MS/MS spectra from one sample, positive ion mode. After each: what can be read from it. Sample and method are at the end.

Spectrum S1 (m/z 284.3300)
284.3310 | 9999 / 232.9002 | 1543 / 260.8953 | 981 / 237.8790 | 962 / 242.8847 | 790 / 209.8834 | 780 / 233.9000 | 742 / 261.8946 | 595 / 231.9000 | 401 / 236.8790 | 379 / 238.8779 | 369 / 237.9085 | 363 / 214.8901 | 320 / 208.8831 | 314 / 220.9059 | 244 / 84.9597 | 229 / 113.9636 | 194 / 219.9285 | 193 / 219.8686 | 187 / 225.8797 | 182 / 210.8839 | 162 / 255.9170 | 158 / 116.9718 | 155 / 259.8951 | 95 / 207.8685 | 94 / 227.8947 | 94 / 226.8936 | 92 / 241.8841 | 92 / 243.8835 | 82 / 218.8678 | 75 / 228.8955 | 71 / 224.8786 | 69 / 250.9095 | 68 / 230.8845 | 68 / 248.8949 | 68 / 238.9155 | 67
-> Unassigned. Eluted at 787 s.

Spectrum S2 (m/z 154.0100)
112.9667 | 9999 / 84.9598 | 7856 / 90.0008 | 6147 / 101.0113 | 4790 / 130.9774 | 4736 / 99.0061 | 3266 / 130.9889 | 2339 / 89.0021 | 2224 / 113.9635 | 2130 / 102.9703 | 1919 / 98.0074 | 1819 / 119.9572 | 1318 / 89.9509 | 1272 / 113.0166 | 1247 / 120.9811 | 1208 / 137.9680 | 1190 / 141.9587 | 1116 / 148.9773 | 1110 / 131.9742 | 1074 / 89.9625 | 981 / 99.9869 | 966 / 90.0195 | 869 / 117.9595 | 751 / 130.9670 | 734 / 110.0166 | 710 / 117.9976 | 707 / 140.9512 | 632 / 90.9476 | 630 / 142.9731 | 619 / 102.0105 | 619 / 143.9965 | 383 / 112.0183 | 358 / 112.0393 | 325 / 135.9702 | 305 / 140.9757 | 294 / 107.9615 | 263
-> Unassigned. Eluted at 789 s.

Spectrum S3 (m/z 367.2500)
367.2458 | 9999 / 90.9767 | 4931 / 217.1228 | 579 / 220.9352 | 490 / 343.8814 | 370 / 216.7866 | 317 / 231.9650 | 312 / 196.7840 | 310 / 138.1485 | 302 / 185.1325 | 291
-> No confident match or formula. Eluted at 792 s.

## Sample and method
Source given for the study: environmental samples
Mass spectrometer: Q Exactive
Preparation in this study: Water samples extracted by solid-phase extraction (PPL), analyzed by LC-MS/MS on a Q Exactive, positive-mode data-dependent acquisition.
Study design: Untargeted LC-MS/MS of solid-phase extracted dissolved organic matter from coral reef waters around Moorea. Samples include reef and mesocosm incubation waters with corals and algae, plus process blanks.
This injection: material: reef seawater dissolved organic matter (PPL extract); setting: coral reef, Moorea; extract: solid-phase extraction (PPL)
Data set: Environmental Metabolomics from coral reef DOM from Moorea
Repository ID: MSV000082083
